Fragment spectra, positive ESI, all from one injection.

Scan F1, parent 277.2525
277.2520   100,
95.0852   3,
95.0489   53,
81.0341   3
Ion formula C19H33O+; adduct and structure open. (p = 0.99). It comes off at 5.8 min.
Peaks: 277.2520 = precursor; 95.0852 = C7H11+; 95.0489 = C6H7O+; 81.0341 = C5H5O+

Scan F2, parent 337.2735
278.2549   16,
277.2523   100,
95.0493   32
Ion formula C21H37O3+; adduct and structure open. (p = 1.00). It comes off at 5.8 min.
Peaks: 277.2523 = C19H33O+ (loss of C2H4O2); 95.0493 = C6H7O+

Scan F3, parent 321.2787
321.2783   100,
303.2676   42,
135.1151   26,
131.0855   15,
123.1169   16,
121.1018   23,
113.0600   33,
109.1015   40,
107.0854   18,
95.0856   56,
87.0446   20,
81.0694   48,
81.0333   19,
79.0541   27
Ion formula C21H37O2+; adduct and structure open. (p = 1.00). It comes off at 5.8 min.
Peaks: 321.2783 = precursor; 303.2676 = C21H35O+ (loss of H2O); 131.0855 = C10H11+; 123.1169 = C9H15+; 121.1018 = C9H13+; 113.0600 = C6H9O2+; 109.1015 = C8H13+; 107.0854 = C8H11+; 95.0856 = C7H11+; 87.0446 = C4H7O2+; 81.0694 = C6H9+; 81.0333 = C5H5O+; 79.0541 = C6H7+

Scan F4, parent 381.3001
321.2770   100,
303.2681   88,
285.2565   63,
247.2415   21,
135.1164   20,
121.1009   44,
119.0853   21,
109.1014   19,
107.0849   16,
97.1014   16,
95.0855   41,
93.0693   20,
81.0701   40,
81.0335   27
Tentative composition C23H41O4+. (p = 0.59). It comes off at 5.9 min.
Ranked candidates for C23H40O4 [M+H]+: Persin, CCCCCC=CCC=CCCCCCCCC(=O)CC(O)COC(C)=O, p=0.16; none of these, p=0.84
Peaks: 321.2770 = C21H37O2+ (loss of C2H4O2); 303.2681 = C21H35O+ (loss of C2H6O3); 285.2565 = C21H33+ (loss of C2H8O4); 247.2415 = C18H31+; 135.1164 = C10H15+; 121.1009 = C9H13+; 119.0853 = C9H11+; 109.1014 = C8H13+; 107.0849 = C8H11+; 97.1014 = C7H13+; 95.0855 = C7H11+; 93.0693 = C7H9+; 81.0701 = C6H9+; 81.0335 = C5H5O+

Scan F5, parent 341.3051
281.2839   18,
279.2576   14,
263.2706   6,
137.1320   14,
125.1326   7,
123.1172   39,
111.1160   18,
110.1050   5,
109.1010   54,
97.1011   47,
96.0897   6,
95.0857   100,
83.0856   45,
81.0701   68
Ion formula C21H41O3+; adduct and structure open. (p = 0.99). It comes off at 5.9 min.
Peaks: 281.2839 = C19H37O+ (loss of C2H4O2); 137.1320 = C10H17+; 125.1326 = C9H17+; 123.1172 = C9H15+; 111.1160 = C8H15+; 109.1010 = C8H13+; 97.1011 = C7H13+; 95.0857 = C7H11+; 83.0856 = C6H11+; 81.0701 = C6H9+

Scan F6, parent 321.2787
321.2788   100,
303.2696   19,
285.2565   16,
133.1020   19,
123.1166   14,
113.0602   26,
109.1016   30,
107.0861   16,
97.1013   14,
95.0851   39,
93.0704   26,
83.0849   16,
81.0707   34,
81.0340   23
Ion formula C21H37O2+; adduct and structure open. (p = 1.00). It comes off at 5.9 min.
Peaks: 321.2788 = precursor; 285.2565 = C21H33+ (loss of 2 H2O); 123.1166 = C9H15+; 113.0602 = C6H9O2+; 109.1016 = C8H13+; 107.0861 = C8H11+; 97.1013 = C7H13+; 95.0851 = C7H11+; 93.0704 = C7H9+; 83.0849 = C6H11+; 81.0340 = C5H5O+

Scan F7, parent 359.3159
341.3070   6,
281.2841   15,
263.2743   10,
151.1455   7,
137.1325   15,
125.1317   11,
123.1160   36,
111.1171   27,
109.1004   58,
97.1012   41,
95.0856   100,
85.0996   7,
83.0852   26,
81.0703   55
Ion C21H43O4+, likely [M+H]+ of C21H42O4; structure open. (p = 0.99). It comes off at 5.9 min.
Ranked candidates for C21H42O4 [M+H]+: CCCCCCCCCCCCCCCC(O)CC(O)COC(C)=O (in silico), p=0.15; none of these, p=0.85
Peaks: 281.2841 = C19H37O+ (loss of C2H6O3); 137.1325 = C10H17+; 125.1317 = C9H17+; 123.1160 = C9H15+; 111.1171 = C8H15+; 109.1004 = C8H13+; 97.1012 = C7H13+; 95.0856 = C7H11+; 83.0852 = C6H11+; 81.0703 = C6H9+

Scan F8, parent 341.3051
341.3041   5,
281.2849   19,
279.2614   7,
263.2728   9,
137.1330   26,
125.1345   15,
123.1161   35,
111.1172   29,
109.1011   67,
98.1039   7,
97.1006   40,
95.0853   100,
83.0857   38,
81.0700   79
Ion formula C21H41O3+; adduct and structure open. (p = 0.99). It comes off at 5.9 min.
Peaks: 341.3041 = precursor; 281.2849 = C19H37O+ (loss of C2H4O2); 263.2728 = C19H35+ (loss of C2H6O3); 137.1330 = C10H17+; 123.1161 = C9H15+; 111.1172 = C8H15+; 109.1011 = C8H13+; 97.1006 = C7H13+; 95.0853 = C7H11+; 83.0857 = C6H11+; 81.0700 = C6H9+

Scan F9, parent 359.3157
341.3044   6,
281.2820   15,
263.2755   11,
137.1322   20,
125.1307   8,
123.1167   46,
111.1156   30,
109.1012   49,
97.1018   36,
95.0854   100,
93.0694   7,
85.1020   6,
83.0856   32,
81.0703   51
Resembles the [M+H]+ spectrum of 2,4-dihydroxyheptadecyl acetate (CCCCCCCCCCCCCC(O)CC(O)COC(C)=O, m/z 331.2843); the precursor differs by +C2H4. So [M+H]+ of C21H42O4. Suggests C2H4 more (chain two carbons longer, or two methyls). The formula is firmer than the structure. It comes off at 5.9 min.
Peaks: 341.3044 = C21H41O3+ (loss of H2O); 281.2820 = C19H37O+ (loss of C2H6O3); 137.1322 = C10H17+; 123.1167 = C9H15+; 109.1012 = C8H13+; 97.1018 = C7H13+; 95.0854 = C7H11+; 93.0694 = C7H9+; 83.0856 = C6H11+; 81.0703 = C6H9+

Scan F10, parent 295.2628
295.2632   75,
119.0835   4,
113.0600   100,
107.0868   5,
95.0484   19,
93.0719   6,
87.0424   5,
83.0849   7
Ion formula C19H35O2+; adduct and structure open. This ion alone may not settle the call. (p = 0.97). It comes off at 5.9 min.
Peaks: 295.2632 = precursor; 113.0600 = C6H9O2+; 95.0484 = C6H7O+; 83.0849 = C6H11+

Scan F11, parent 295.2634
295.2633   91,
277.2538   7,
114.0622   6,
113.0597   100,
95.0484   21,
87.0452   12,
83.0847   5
Ion formula C19H35O2+; adduct and structure open. (p = 0.99). It comes off at 5.9 min.
Peaks: 295.2633 = precursor; 113.0597 = C6H9O2+; 95.0484 = C6H7O+; 83.0847 = C6H11+

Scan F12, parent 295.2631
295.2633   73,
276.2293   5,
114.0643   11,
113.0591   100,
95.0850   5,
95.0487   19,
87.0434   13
Ion formula C19H35O2+; adduct and structure open. This ion alone may not settle the call. (p = 0.97). It comes off at 5.9 min.
Peaks: 295.2633 = precursor; 113.0591 = C6H9O2+; 95.0850 = C7H11+; 95.0487 = C6H7O+; 87.0434 = C4H7O2+

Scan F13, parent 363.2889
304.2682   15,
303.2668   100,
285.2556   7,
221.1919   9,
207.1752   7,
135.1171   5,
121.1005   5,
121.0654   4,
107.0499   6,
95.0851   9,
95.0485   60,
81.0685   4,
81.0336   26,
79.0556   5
Ion formula C23H39O3+; adduct and structure open. (p = 0.92). It comes off at 6.0 min.
Peaks: 303.2668 = C21H35O+ (loss of C2H4O2); 285.2556 = C21H33+ (loss of C2H6O3); 135.1171 = C10H15+; 121.1005 = C9H13+; 121.0654 = C8H9O+; 107.0499 = C7H7O+; 95.0851 = C7H11+; 95.0485 = C6H7O+; 81.0336 = C5H5O+

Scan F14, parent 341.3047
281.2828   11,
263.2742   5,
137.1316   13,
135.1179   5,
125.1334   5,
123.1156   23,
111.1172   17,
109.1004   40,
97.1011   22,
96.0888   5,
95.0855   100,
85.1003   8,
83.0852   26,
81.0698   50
Ion formula C21H41O3+; adduct and structure open. (p = 0.99). It comes off at 6.1 min.
Peaks: 281.2828 = C19H37O+ (loss of C2H4O2); 263.2742 = C19H35+ (loss of C2H6O3); 137.1316 = C10H17+; 111.1172 = C8H15+; 109.1004 = C8H13+; 97.1011 = C7H13+; 95.0855 = C7H11+; 85.1003 = C6H13+; 83.0852 = C6H11+; 81.0698 = C6H9+

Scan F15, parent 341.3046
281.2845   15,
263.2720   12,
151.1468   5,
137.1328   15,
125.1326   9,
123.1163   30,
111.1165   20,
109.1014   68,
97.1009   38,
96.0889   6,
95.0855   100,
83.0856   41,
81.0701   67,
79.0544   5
Ion formula C21H41O3+; adduct and structure open. (p = 0.99). It comes off at 6.1 min.
Peaks: 281.2845 = C19H37O+ (loss of C2H4O2); 263.2720 = C19H35+ (loss of C2H6O3); 137.1328 = C10H17+; 125.1326 = C9H17+; 123.1163 = C9H15+; 111.1165 = C8H15+; 109.1014 = C8H13+; 97.1009 = C7H13+; 95.0855 = C7H11+; 83.0856 = C6H11+; 81.0701 = C6H9+; 79.0544 = C6H7+

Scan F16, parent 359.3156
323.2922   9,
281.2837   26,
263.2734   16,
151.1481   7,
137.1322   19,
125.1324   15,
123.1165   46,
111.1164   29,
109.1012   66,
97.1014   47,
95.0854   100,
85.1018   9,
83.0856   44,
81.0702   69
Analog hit: 2,4-dihydroxyheptadecyl acetate | CCCCCCCCCCCCCC(O)CC(O)COC(C)=O | [M+H]+ | delta +28.0313 | +C2H4. Ion C21H43O4+, neutral C21H42O4. Reads as C2H4 more (chain two carbons longer, or two methyls). Treat the relationship as a lead only. It comes off at 6.1 min.
Peaks: 323.2922 = C21H39O2+ (loss of 2 H2O); 281.2837 = C19H37O+ (loss of C2H6O3); 263.2734 = C19H35+ (loss of C2H8O4); 151.1481 = C11H19+; 137.1322 = C10H17+; 125.1324 = C9H17+; 123.1165 = C9H15+; 111.1164 = C8H15+; 109.1012 = C8H13+; 97.1014 = C7H13+; 95.0854 = C7H11+; 83.0856 = C6H11+; 81.0702 = C6H9+

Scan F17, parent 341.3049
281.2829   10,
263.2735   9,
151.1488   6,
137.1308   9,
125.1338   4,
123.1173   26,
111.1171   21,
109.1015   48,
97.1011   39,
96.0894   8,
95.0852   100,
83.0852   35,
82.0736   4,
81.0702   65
Ion formula C21H41O3+; adduct and structure open. (p = 0.99). It comes off at 6.1 min.
Peaks: 281.2829 = C19H37O+ (loss of C2H4O2); 263.2735 = C19H35+ (loss of C2H6O3); 151.1488 = C11H19+; 123.1173 = C9H15+; 111.1171 = C8H15+; 109.1015 = C8H13+; 97.1011 = C7H13+; 95.0852 = C7H11+; 83.0852 = C6H11+; 81.0702 = C6H9+

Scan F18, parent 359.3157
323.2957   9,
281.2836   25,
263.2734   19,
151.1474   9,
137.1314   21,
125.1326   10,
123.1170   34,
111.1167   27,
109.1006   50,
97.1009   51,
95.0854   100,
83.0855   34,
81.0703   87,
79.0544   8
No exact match. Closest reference: 2,4-dihydroxyheptadecyl acetate, CCCCCCCCCCCCCC(O)CC(O)COC(C)=O ([M+H]+ 331.2843), shifted by +28.0313 (+C2H4). That gives C21H42O4 ([M+H]+). Suggests C2H4 more (chain two carbons longer, or two methyls). The formula is firmer than the structure. It comes off at 6.1 min.
Peaks: 281.2836 = C19H37O+ (loss of C2H6O3); 263.2734 = C19H35+ (loss of C2H8O4); 151.1474 = C11H19+; 137.1314 = C10H17+; 125.1326 = C9H17+; 123.1170 = C9H15+; 111.1167 = C8H15+; 109.1006 = C8H13+; 97.1009 = C7H13+; 95.0854 = C7H11+; 83.0855 = C6H11+; 81.0703 = C6H9+; 79.0544 = C6H7+

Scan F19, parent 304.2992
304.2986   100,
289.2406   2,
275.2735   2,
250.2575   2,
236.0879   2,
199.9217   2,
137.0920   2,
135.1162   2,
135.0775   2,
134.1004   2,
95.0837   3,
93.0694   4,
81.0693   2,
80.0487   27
Ion formula C21H38N+; adduct and structure open. (p = 0.98). It comes off at 6.2 min.
Peaks: 304.2986 = precursor; 275.2735 = C20H35+ (loss of CH3N); 135.1162 = C10H15+; 93.0694 = C7H9+; 81.0693 = C6H9+; 80.0487 = C5H6N+

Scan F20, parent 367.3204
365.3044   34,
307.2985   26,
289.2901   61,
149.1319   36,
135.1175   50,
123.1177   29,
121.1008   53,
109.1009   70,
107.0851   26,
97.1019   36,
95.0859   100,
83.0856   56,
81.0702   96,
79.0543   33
Ion formula C23H43O3+; adduct and structure open. (p = 0.99). It comes off at 6.2 min.
Peaks: 307.2985 = C21H39O+ (loss of C2H4O2); 149.1319 = C11H17+; 135.1175 = C10H15+; 121.1008 = C9H13+; 109.1009 = C8H13+; 107.0851 = C8H11+; 97.1019 = C7H13+; 95.0859 = C7H11+; 83.0856 = C6H11+; 81.0702 = C6H9+; 79.0543 = C6H7+

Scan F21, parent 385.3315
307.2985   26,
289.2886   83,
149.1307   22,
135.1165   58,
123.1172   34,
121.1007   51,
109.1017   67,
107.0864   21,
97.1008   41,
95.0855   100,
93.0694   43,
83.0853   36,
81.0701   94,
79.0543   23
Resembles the [M+H]+ spectrum of Avocadene 2-acetate (C=CCCCCCCCCCCCC(O)CC(CO)OC(C)=O, m/z 329.2686); the precursor differs by +C4H8. That gives C23H44O4 ([M+H]+). Probably C4H8 more (longer chain); the site is not known. The link is tentative. It comes off at 6.2 min.
Peaks: 307.2985 = C21H39O+ (loss of C2H6O3); 289.2886 = C21H37+ (loss of C2H8O4); 135.1165 = C10H15+; 123.1172 = C9H15+; 121.1007 = C9H13+; 109.1017 = C8H13+; 97.1008 = C7H13+; 95.0855 = C7H11+; 93.0694 = C7H9+; 83.0853 = C6H11+; 81.0701 = C6H9+; 79.0543 = C6H7+

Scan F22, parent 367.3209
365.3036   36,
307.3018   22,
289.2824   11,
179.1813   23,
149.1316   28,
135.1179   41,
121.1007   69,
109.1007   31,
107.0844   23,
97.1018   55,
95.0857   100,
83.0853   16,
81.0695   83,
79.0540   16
Ion formula C23H43O3+; adduct and structure open. (p = 0.99). It comes off at 6.2 min.
Peaks: 149.1316 = C11H17+; 121.1007 = C9H13+; 109.1007 = C8H13+; 107.0844 = C8H11+; 97.1018 = C7H13+; 95.0857 = C7H11+; 83.0853 = C6H11+; 81.0695 = C6H9+; 79.0540 = C6H7+

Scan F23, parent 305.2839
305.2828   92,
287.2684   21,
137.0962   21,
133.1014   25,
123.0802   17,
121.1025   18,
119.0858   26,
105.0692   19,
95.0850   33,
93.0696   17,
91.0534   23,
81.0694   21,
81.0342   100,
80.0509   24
Ion formula C21H37O+; adduct and structure open. (p = 1.00). It comes off at 6.2 min.
Peaks: 305.2828 = precursor; 137.0962 = C9H13O+; 133.1014 = C10H13+; 123.0802 = C8H11O+; 119.0858 = C9H11+; 105.0692 = C8H9+; 95.0850 = C7H11+; 93.0696 = C7H9+; 91.0534 = C7H7+; 81.0694 = C6H9+; 81.0342 = C5H5O+

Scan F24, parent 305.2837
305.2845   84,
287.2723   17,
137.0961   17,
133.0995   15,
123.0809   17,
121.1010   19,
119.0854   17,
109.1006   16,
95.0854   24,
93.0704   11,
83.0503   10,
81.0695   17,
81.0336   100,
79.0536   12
Ion formula C21H37O+; adduct and structure open. (p = 1.00). It comes off at 6.3 min.
Peaks: 305.2845 = precursor; 287.2723 = C21H35+ (loss of H2O); 137.0961 = C9H13O+; 123.0809 = C8H11O+; 121.1010 = C9H13+; 119.0854 = C9H11+; 109.1006 = C8H13+; 95.0854 = C7H11+; 93.0704 = C7H9+; 81.0695 = C6H9+; 81.0336 = C5H5O+; 79.0536 = C6H7+

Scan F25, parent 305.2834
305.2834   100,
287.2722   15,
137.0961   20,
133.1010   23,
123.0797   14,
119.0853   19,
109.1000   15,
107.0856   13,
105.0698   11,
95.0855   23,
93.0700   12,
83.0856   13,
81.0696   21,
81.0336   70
Ion formula C21H37O+; adduct and structure open. (p = 1.00). It comes off at 6.3 min.
Peaks: 305.2834 = precursor; 287.2722 = C21H35+ (loss of H2O); 137.0961 = C9H13O+; 133.1010 = C10H13+; 123.0797 = C8H11O+; 119.0853 = C9H11+; 109.1000 = C8H13+; 107.0856 = C8H11+; 105.0698 = C8H9+; 95.0855 = C7H11+; 93.0700 = C7H9+; 83.0856 = C6H11+; 81.0696 = C6H9+; 81.0336 = C5H5O+

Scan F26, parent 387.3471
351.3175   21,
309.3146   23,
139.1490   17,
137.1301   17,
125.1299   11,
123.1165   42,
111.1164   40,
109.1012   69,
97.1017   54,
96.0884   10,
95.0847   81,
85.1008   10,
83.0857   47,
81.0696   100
Ion formula C23H47O4+; adduct and structure open. (p = 1.00). It comes off at 6.8 min.
Peaks: 309.3146 = C21H41O+ (loss of C2H6O3); 123.1165 = C9H15+; 111.1164 = C8H15+; 109.1012 = C8H13+; 97.1017 = C7H13+; 95.0847 = C7H11+; 85.1008 = C6H13+; 83.0857 = C6H11+; 81.0696 = C6H9+

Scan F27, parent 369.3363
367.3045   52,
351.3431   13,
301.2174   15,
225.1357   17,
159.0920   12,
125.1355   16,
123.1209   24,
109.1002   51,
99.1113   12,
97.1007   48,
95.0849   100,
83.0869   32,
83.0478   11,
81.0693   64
Ion formula C23H45O3+; adduct and structure open. (p = 0.98). It comes off at 6.9 min.
Peaks: 109.1002 = C8H13+; 97.1007 = C7H13+; 95.0849 = C7H11+; 81.0693 = C6H9+

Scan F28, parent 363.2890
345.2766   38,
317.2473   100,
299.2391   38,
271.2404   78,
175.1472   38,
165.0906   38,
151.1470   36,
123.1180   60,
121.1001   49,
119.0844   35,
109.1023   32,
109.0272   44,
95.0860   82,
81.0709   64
Ion formula C23H39O3+; adduct and structure open. (p = 0.98). It comes off at 7.0 min.
Peaks: 345.2766 = C23H37O2+ (loss of H2O); 317.2473 = C21H33O2+ (loss of C2H6O); 271.2404 = C20H31+ (loss of C3H8O3); 175.1472 = C13H19+; 165.0906 = C10H13O2+; 151.1470 = C11H19+; 121.1001 = C9H13+; 119.0844 = C9H11+; 109.0272 = C6H5O2+; 95.0860 = C7H11+

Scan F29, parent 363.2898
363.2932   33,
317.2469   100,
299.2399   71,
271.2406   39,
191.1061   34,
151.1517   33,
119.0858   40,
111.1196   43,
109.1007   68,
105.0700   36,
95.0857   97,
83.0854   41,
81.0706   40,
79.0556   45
Ion formula C23H39O3+; adduct and structure open. (p = 0.94). It comes off at 7.0 min.
Peaks: 317.2469 = C21H33O2+ (loss of C2H6O); 271.2406 = C20H31+ (loss of C3H8O3); 191.1061 = C12H15O2+; 119.0858 = C9H11+; 109.1007 = C8H13+; 105.0700 = C8H9+; 95.0857 = C7H11+; 83.0854 = C6H11+; 81.0706 = C6H9+

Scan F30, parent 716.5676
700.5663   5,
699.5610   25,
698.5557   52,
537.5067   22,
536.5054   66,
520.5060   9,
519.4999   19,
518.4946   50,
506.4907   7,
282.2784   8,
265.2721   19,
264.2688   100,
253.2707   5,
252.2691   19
Ion C40H78NO9+, likely [M+H]+ of C40H77NO9; structure open. Class: Sphingolipids. (p = 0.98). It comes off at 7.1 min.
Peaks: 698.5557 = C40H76NO8+ (loss of H2O); 536.5054 = C34H66NO3+; 518.4946 = C34H64NO2+; 506.4907 = C33H64NO2+; 282.2784 = C18H36NO+; 264.2688 = C18H34N+; 252.2691 = C17H34N+

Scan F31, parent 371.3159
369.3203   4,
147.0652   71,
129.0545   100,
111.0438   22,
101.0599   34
[M+H]+, C22H42O4, CCCCC(CC)COC(=O)CCCCC(=O)OCC(CC)CCCC, Di(2-ethylhexyl) adipate [level 2] No standard was run, so an isomer is possible. It comes off at 7.1 min.
Peaks: 147.0652 = C6H11O4+; 129.0545 = C6H9O3+; 111.0438 = C6H7O2+; 101.0599 = C5H9O2+

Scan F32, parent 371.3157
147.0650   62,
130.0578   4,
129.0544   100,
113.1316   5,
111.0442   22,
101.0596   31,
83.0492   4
[M+H]+, C22H42O4, C(C)CCC(CC)COC(=O)CCCCC(=O)OCC(CC)CCCC, Di(2-ethylhexyl) adipate [level 2]. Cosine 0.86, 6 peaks. It comes off at 7.2 min.
Peaks: 147.0650 = C6H11O4+; 129.0544 = C6H9O3+; 111.0442 = C6H7O2+; 101.0596 = C5H9O2+

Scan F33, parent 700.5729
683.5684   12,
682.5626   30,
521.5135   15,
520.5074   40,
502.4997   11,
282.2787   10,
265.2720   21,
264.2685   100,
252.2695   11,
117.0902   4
Lipid: HexCer 18:1;O2/16:0 (C40H77NO8, [M+H]+). Double-bond positions are not determined. It comes off at 7.3 min.
Peaks: 682.5626 = C40H76NO7+ (loss of H2O); 520.5074 = C34H66NO2+; 502.4997 = C34H64NO+; 282.2787 = C18H36NO+; 264.2685 = C18H34N+; 252.2695 = C17H34N+; 117.0902 = C6H13O2+

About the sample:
Organism or sample type: Homo sapiens
Acquired on: maXis
Study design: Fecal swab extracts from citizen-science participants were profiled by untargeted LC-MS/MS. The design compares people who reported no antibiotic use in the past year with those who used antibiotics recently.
Sample: method: RP C18 LC-MS/MS positive, maXis qTOF; extract: 90% ethanol; material: feces (swab extract)
Dataset: AMG 500 antibiotics 09222016
Repository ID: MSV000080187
